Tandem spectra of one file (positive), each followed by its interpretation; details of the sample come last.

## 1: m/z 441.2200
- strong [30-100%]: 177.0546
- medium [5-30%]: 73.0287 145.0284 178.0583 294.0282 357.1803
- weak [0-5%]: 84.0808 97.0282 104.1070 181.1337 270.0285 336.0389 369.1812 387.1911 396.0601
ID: Unknown. Observed at 2.3 min.

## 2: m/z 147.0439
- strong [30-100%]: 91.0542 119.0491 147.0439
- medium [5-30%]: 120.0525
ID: Composition C9H7O2+; not identified further. (p = 1.00). Observed at 1.9 min.
Peak formulas, by exact mass: 91.0542 C7H7+ loss of C2O2; 119.0491 C8H7O+ loss of CO; 147.0439 C9H7O2+ precursor

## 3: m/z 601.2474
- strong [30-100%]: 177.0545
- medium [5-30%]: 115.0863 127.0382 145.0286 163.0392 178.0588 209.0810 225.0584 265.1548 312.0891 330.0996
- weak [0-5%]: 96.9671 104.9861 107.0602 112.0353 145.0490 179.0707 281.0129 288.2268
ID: Unknown. Observed at 2.2 min.

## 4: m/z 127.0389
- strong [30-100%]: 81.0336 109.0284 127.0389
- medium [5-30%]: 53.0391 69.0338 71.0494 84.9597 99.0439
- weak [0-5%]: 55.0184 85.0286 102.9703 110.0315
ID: Composition C6H7O3+; not identified further. (p = 1.00). Observed at 1.4 min.
Peak formulas, by exact mass: 53.0391 C4H5+ loss of C2H2O3; 55.0184 C3H3O+ loss of C3H4O2; 69.0338 C4H5O+ loss of C2H2O2; 71.0494 C4H7O+ loss of C2O2; 81.0336 C5H5O+ loss of CH2O2; 99.0439 C5H7O2+ loss of CO; 109.0284 C6H5O2+ loss of H2O; 127.0389 C6H7O3+ precursor

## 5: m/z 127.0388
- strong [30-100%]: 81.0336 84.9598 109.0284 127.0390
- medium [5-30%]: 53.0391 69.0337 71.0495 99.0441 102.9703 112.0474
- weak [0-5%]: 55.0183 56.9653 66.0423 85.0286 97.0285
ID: Composition C6H7O3+; not identified further. (p = 1.00). Observed at 1.9 min.
Peak formulas, by exact mass: 53.0391 C4H5+ loss of C2H2O3; 55.0183 C3H3O+ loss of C3H4O2; 69.0337 C4H5O+ loss of C2H2O2; 71.0495 C4H7O+ loss of C2O2; 81.0336 C5H5O+ loss of CH2O2; 85.0286 C4H5O2+ loss of C2H2O; 99.0441 C5H7O2+ loss of CO; 109.0284 C6H5O2+ loss of H2O; 127.0390 C6H7O3+ precursor

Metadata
Source given for the study: C57BL/6N
Mass spectrometer: Q Exactive
Material: rodent bedding
Extract: methanol-water (1:1)
Latitude and longitude as deposited: 42.06 N, 87.67 W
Method: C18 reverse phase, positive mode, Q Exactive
Time: post stress
Dataset: ONR Primary - Stool
Accession: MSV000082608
